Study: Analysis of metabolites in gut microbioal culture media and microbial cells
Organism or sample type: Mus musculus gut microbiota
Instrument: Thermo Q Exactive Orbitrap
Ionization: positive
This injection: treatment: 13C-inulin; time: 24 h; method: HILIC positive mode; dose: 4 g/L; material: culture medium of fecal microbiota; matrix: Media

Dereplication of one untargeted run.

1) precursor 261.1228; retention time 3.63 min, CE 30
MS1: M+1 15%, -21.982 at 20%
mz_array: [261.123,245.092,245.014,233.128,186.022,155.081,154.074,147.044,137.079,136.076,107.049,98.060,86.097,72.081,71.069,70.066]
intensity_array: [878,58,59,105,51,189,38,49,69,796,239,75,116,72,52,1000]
Level 3: C14H16N2O3 | [M+H]+ | cyclo(tyrosyl-prolyl) or isomer | O=C1C(Cc2ccc(O)cc2)N=C(O)C2CCCN12.
Fragment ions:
  261.123 C14H17N2O3+ (precursor)
  233.128 C13H17N2O2+ (loss of CO)
  155.081 C7H11N2O2+ (loss of C7H6O)
  147.044 C9H7O2+ (loss of C5H10N2O)
  136.076 C8H10NO+ (loss of C6H7NO2)
  107.049 C7H7O+ (loss of C7H10N2O2)
  98.060 C5H8NO+ (loss of C9H9NO2)
  70.066 C4H8N+ (loss of C10H9NO3)

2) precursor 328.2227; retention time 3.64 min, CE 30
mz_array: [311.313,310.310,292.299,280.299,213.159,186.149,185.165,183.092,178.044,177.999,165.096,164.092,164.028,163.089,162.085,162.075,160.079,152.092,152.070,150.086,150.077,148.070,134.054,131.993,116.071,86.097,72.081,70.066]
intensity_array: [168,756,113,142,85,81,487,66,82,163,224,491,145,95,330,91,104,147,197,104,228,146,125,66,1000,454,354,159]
The ion is C16H30N3O4+.
Fragment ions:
  213.159 C11H21N2O2+ (loss of C5H9NO2)
  186.149 C10H20NO2+ (loss of C6H10N2O2)
  185.165 C10H21N2O+ (loss of C6H9NO3)
  164.092 C6H14NO4+ (loss of C10H16N2)
  152.092 C5H14NO4+ (loss of C11H16N2)
  152.070 C8H10NO2+ (loss of C8H20N2O2)
  150.077 C5H12NO4+ (loss of C11H18N2)
  116.071 C5H10NO2+
  86.097 C5H12N+
  72.081 C4H10N+
  70.066 C4H8N+
Ranked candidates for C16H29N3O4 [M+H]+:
  Leu-Val-Pro, CC(C)CC(N)C(=O)NC(C(=O)N1CCCC1C(=O)O)C(C)C, p=0.15
  Ile-Val-Pro, CCC(C)C(N)C(=O)NC(C(=O)N1CCCC1C(=O)O)C(C)C, p=0.12
  Val-Ile-Pro, CCC(C)C(NC(=O)C(N)C(C)C)C(=O)N1CCCC1C(=O)O, p=0.09
  Val-Leu-Pro, CC(C)CC(NC(=O)C(N)C(C)C)C(=O)N1CCCC1C(=O)O, p=0.06
  CCCC(N)C(=O)NC(C(=O)N1CCCC1C(=O)O)C(C)CC (in silico), p=0.03
  something else, p=0.55

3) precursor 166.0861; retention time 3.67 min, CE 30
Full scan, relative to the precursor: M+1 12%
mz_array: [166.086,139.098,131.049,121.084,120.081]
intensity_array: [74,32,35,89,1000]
[M+H]+ of Phenylalanine (C9H11NO2); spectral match. NC(Cc1ccccc1)C(=O)O.
Fragment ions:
  166.086 C9H12NO2+ (precursor)
  131.049 C9H7O+ (loss of H2O + NH3)
  120.081 C8H10N+ (loss of CH2O2)

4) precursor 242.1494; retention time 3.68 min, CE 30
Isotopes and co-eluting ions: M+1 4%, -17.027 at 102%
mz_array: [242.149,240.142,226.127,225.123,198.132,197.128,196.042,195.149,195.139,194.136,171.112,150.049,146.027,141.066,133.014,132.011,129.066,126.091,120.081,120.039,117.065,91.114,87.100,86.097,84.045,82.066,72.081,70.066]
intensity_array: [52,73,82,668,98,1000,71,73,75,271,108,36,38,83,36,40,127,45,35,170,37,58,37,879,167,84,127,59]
Likely formula C11H19N3O3 ([M+H]+, ion C11H20N3O3+). Class: Carboxylic acids and derivatives.
Fragment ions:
  242.149 C11H20N3O3+ (precursor)
  225.123 C11H17N2O3+ (loss of NH3)
  197.128 C10H17N2O2+ (loss of CH3NO)
  171.112 C8H15N2O2+ (loss of C3H5NO)
  141.066 C6H9N2O2+ (loss of C5H11NO)
  129.066 C5H9N2O2+ (loss of C6H11NO)
  126.091 C7H12NO+ (loss of C4H8N2O2)
  86.097 C5H12N+ (loss of C6H8N2O3)
  84.045 C4H6NO+ (loss of C7H14N2O2)
  82.066 C5H8N+ (loss of C6H12N2O3)
  72.081 C4H10N+ (loss of C7H10N2O3)
  70.066 C4H8N+ (loss of C7H12N2O3)
Ranked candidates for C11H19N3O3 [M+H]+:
  CC(C)CC1NC(=O)C(CCC(N)=O)NC1=O, p=0.26
  something else, p=0.74

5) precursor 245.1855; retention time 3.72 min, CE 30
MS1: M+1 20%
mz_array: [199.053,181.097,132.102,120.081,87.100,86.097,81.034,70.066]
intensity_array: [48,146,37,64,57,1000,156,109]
Likely formula C12H24N2O3 ([M+H]+, ion C12H25N2O3+).
Fragment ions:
  120.081 C8H10N+ (loss of C4H15NO3)
  86.097 C5H12N+ (loss of C7H13NO3)
  81.034 C5H5O+ (loss of C7H20N2O2)
  70.066 C4H8N+ (loss of C8H17NO3)
Ranked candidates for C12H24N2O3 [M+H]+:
  Leucylleucine, CC(C)CC(N)C(=O)NC(CC(C)C)C(=O)O, p=0.30
  H-Leu-Ile-OH, CCC(C)C(NC(=O)C(N)CC(C)C)C(=O)O, p=0.05
  Isoleucylisoleucine, CCC(C)C(N)C(=O)NC(C(=O)O)C(C)CC, p=0.03
  H-Ile-Leu-OH, CCC(C)C(N)C(=O)NC(CC(C)C)C(=O)O, p=0.03
  something else, p=0.59

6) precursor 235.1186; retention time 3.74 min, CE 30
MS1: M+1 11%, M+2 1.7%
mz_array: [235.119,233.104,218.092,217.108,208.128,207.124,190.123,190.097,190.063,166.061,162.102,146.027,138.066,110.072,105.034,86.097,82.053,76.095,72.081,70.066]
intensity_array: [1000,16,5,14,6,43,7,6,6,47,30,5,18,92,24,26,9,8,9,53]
Putatively Cyclo(his-pro) (C11H14N4O2, [M+H]+): O=C1NC(Cc2cnc[nH]2)C(=O)N2CCCC12.
Fragment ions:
  235.119 C11H15N4O2+ (precursor)
  217.108 C11H13N4O+ (loss of H2O)
  207.124 C10H15N4O+ (loss of CO)
  190.097 C10H12N3O+ (loss of CH3NO)
  166.061 C7H8N3O2+ (loss of C4H7N)
  162.102 C9H12N3+ (loss of C2H3NO2)
  138.066 C6H8N3O+ (loss of C5H7NO)
  110.072 C5H8N3+ histidine immonium
  70.066 C4H8N+ pyrrolinium (proline/pyrrolidine immonium)

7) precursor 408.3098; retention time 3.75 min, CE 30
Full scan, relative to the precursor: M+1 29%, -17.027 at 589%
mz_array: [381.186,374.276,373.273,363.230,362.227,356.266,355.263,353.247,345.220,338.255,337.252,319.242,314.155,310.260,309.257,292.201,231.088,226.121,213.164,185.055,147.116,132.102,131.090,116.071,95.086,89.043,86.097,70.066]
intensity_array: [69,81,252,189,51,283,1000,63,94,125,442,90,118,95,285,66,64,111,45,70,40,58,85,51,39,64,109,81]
Likely formula C24H38O4 ([M+NH4]+, ion C24H42NO4+). Class: Steroids and steroid derivatives.
Fragment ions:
  373.273 C24H37O3+ (loss of H2O + NH3)
  355.263 C24H35O2+ (loss of 2 H2O + NH3)
  337.252 C24H33O+ (loss of H9NO3)
  319.242 C24H31+ (loss of H11NO4)
  309.257 C23H33+ (loss of CH9NO4)
  213.164 C16H21+ (loss of C8H21NO4)
Ranked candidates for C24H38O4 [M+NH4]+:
  Apocholic acid, CC(CCC(=O)O)C1CCC2=C3CCC4CC(O)CCC4(C)C3CC(O)C21C, p=0.10
  3a,7k-chenodeoxy-cholic-acid, CC(CCC(=O)O)C1CCC2C3C(=O)CC4CC(O)CCC4(C)C3CCC12C, p=0.10
  something else, p=0.80

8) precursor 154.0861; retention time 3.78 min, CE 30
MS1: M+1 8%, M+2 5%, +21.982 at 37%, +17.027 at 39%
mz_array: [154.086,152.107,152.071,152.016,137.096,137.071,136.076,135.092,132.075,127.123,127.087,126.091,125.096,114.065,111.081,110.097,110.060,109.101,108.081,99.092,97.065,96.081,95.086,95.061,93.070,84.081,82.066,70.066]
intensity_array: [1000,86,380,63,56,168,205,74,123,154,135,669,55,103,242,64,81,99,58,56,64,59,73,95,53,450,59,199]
The ion is C8H12NO2+.
Fragment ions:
  154.086 C8H12NO2+ (precursor)
  136.076 C8H10NO+ (loss of H2O)
  126.091 C7H12NO+ (loss of CO)
  111.081 C7H11O+ (loss of HNCO)
  110.097 C7H12N+ (loss of CO2)
  110.060 C6H8NO+ (loss of C2H4O)
  108.081 C7H10N+ (loss of CH2O2)
  97.065 C6H9O+ (loss of C2H3NO)
  96.081 C6H10N+ (loss of C2H2O2)
  95.086 C7H11+ (loss of CHNO2)
  93.070 C7H9+ (loss of CH3NO2)
  84.081 C5H10N+ (loss of C3H2O2)
  82.066 C5H8N+ (loss of C3H4O2)
  70.066 C4H8N+ (loss of C4H4O2)

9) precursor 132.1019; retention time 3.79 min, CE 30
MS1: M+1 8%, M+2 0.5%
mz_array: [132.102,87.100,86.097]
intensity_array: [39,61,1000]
Likely formula C6H13NO2 ([M+H]+, ion C6H14NO2+).
Fragment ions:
  132.102 C6H14NO2+ (precursor)
  86.097 C5H12N+ (loss of CH2O2)
Ranked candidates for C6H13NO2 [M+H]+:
  Leucine, CC(C)CC(N)C(=O)O, p=0.19
  Isoleucine, CCC(C)C(N)C(=O)O, p=0.09
  something else, p=0.72

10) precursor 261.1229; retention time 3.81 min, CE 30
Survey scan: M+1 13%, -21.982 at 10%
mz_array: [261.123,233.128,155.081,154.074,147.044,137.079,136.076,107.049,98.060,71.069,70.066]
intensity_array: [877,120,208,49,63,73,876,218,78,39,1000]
Level 2: cyclo(tyrosyl-prolyl) | C14H16N2O3 | [M+H]+ | O=C1C(Cc2ccc(O)cc2)N=C(O)C2CCCN12 Regioisomers cannot be ruled out by MS2.
Fragment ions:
  261.123 C14H17N2O3+ (precursor)
  233.128 C13H17N2O2+ (loss of CO)
  155.081 C7H11N2O2+ from *C1N=C(O)C2CCCN2C1=O
  147.044 C9H7O2+ (loss of C5H10N2O)
  136.076 C8H10NO+ tyrosine immonium
  107.049 C7H7O+ hydroxybenzyl
  98.060 C5H8NO+ (loss of C9H9NO2)
  70.066 C4H8N+ pyrrolinium (proline/pyrrolidine immonium)

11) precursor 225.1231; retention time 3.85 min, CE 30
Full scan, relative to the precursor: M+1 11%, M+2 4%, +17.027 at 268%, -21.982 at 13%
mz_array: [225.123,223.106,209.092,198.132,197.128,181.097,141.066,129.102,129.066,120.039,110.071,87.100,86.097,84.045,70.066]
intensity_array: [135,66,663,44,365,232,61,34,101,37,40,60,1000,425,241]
The ion is C11H17N2O3+.
Fragment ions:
  225.123 C11H17N2O3+ (precursor)
  209.092 C10H13N2O3+ (loss of CH4)
  197.128 C10H17N2O2+ (loss of CO)
  181.097 C9H13N2O2+ (loss of C2H4O)
  141.066 C6H9N2O2+ (loss of C5H8O)
  129.066 C5H9N2O2+ (loss of C6H8O)
  86.097 C5H12N+ (loss of C6H5NO3)
  84.045 C4H6NO+ (loss of C7H11NO2)
  70.066 C4H8N+ (loss of C7H9NO3)

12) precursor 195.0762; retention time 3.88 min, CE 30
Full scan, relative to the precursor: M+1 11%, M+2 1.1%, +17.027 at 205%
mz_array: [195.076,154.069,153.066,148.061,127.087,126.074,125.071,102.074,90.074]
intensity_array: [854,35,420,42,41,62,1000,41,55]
The ion is C9H11N2O3+. This ion alone may not settle the call.
Fragment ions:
  195.076 C9H11N2O3+ (precursor)
  153.066 C7H9N2O2+ (loss of C2H2O)
  125.071 C6H9N2O+ (loss of C3H2O2)

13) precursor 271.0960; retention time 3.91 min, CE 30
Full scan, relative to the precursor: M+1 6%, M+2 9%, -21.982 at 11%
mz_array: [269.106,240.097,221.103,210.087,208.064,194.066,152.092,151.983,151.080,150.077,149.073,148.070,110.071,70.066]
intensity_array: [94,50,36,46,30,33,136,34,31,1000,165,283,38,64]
Unknown.

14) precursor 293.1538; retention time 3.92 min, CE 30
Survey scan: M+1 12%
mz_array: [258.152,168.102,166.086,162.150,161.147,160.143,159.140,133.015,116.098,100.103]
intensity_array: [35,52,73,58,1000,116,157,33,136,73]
Not annotated.

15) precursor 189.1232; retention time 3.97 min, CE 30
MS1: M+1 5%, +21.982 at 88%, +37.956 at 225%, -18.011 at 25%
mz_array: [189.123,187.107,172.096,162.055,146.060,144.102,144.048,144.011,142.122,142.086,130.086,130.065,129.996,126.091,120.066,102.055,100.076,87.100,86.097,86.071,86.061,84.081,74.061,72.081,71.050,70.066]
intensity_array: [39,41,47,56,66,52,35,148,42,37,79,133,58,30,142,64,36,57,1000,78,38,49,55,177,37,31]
Likely formula C8H16N2O3 ([M+H]+, ion C8H17N2O3+). Class: Carboxylic acids and derivatives.
Fragment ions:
  189.123 C8H17N2O3+ (precursor)
  172.096 C8H14NO3+ (loss of NH3)
  144.102 C7H14NO2+ (loss of CH3NO)
  130.086 C6H12NO2+ (loss of C2H5NO)
  120.066 C4H10NO3+ (loss of C4H7N)
  102.055 C4H8NO2+ (loss of C4H9NO)
  86.097 C5H12N+ (loss of C3H5NO3)
  84.081 C5H10N+ (loss of C3H7NO3)
  74.061 C3H8NO+ (loss of C5H9NO2)
  72.081 C4H10N+ (loss of C4H7NO3)

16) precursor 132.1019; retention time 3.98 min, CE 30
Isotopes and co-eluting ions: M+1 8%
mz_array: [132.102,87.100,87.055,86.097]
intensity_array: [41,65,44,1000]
Likely formula C6H13NO2 ([M+H]+, ion C6H14NO2+).
Fragment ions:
  132.102 C6H14NO2+ (precursor)
  86.097 C5H12N+ (loss of CH2O2)
Ranked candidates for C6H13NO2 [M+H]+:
  2-(propylamino)propanoic acid, CCCNC(C)C(=O)O, p=0.05
  Leucine, CC(C)CC(N)C(=O)O, p=0.05
  something else, p=0.90

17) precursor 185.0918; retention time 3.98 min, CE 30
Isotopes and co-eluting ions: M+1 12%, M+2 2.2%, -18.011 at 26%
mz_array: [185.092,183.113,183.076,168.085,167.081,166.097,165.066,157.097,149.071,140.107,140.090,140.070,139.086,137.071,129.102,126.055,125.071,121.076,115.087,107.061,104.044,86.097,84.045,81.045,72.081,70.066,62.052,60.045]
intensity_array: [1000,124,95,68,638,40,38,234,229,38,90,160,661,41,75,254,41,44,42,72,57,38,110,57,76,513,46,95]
The ion is C8H13N2O3+.
Fragment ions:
  185.092 C8H13N2O3+ (precursor)
  167.081 C8H11N2O2+ (loss of H2O)
  157.097 C7H13N2O2+ (loss of CO)
  149.071 C8H9N2O+ (loss of 2 H2O)
  140.070 C7H10NO2+ (loss of CH3NO)
  139.086 C7H11N2O+ (loss of CH2O2)
  137.071 C7H9N2O+ (loss of CH4O2)
  129.102 C6H13N2O+ (loss of C2O2)
  126.055 C6H8NO2+ (loss of C2H5NO)
  125.071 C6H9N2O+ (loss of C2H4O2)
  121.076 C7H9N2+ (loss of CH2O2 + H2O)
  115.087 C5H11N2O+ (loss of C3H2O2)
  107.061 C6H7N2+ (loss of C2H6O3)
  86.097 C5H12N+ (loss of C3HNO3)
  84.045 C4H6NO+ (loss of C4H7NO2)
  81.045 C4H5N2+ (loss of C4H8O3)
  72.081 C4H10N+ (loss of C4H3NO3)
  70.066 C4H8N+ (loss of C4H5NO3)
  60.045 C2H6NO+ (loss of C6H7NO2)

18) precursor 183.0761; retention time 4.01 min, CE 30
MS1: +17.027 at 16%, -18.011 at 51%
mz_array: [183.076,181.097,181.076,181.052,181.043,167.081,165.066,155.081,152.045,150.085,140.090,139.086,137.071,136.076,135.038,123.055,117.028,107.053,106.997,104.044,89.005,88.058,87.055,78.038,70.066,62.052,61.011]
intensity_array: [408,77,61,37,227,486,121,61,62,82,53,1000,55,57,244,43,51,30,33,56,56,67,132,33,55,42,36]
The ion is C8H11N2O3+.
Fragment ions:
  183.076 C8H11N2O3+ (precursor)
  165.066 C8H9N2O2+ (loss of H2O)
  155.081 C7H11N2O2+ (loss of CO)
  139.086 C7H11N2O+ (loss of CO2)
  137.071 C7H9N2O+ (loss of CH2O2)
  123.055 C6H7N2O+ (loss of C2H4O2)
  87.055 C3H7N2O+ (loss of C5H4O2)
  70.066 C4H8N+ (loss of C4H3NO3)

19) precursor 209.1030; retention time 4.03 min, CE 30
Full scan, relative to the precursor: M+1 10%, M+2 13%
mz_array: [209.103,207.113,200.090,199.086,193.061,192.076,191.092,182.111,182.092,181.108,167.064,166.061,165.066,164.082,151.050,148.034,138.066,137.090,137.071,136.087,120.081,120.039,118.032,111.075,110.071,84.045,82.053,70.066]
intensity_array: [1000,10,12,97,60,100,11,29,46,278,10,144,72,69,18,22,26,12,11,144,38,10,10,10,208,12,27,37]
The ion is C9H13N4O2+. Class: Carboxylic acids and derivatives.
Fragment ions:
  209.103 C9H13N4O2+ (precursor)
  192.076 C9H10N3O2+ (loss of NH3)
  182.092 C8H12N3O2+ (loss of HCN)
  181.108 C8H13N4O+ (loss of CO)
  166.061 C7H8N3O2+ (loss of C2H5N)
  165.066 C8H9N2O2+ (loss of CH4N2)
  164.082 C8H10N3O+ (loss of CH3NO)
  151.050 C7H7N2O2+ (loss of C2H6N2)
  138.066 C6H8N3O+ (loss of C3H5NO)
  137.071 C7H9N2O+ (loss of C2H4N2O)
  136.087 C7H10N3+ (loss of C2H3NO2)
  120.081 C8H10N+ (loss of CH3N3O2)
  110.071 C5H8N3+ (loss of C4H5NO2)
  84.045 C4H6NO+ (loss of C5H7N3O)
  70.066 C4H8N+ (loss of C5H5N3O2)

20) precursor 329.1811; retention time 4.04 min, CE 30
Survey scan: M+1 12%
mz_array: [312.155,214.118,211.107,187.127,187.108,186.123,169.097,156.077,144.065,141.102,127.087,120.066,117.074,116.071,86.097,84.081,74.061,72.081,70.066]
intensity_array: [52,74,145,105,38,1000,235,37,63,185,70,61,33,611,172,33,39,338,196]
Likely formula C14H24N4O5 ([M+H]+, ion C14H25N4O5+).
Fragment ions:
  312.155 C14H22N3O5+ (loss of NH3)
  214.118 C9H16N3O3+ (loss of C5H9NO2)
  211.107 C10H15N2O3+ (loss of C4H10N2O2)
  186.123 C8H16N3O2+ (loss of C6H9NO3)
  169.097 C8H13N2O2+ (loss of C6H12N2O3)
  144.065 C6H10NO3+ (loss of C8H15N3O2)
  141.102 C7H13N2O+ (loss of C7H12N2O4)
  127.087 C6H11N2O+
  120.066 C4H10NO3+
  116.071 C5H10NO2+
  86.097 C5H12N+
  72.081 C4H10N+
  70.066 C4H8N+
Ranked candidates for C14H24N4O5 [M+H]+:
  Asn-Val-Pro, CC(C)C(NC(=O)C(N)CC(N)=O)C(=O)N1CCCC1C(=O)O, p=0.55
  something else, p=0.45
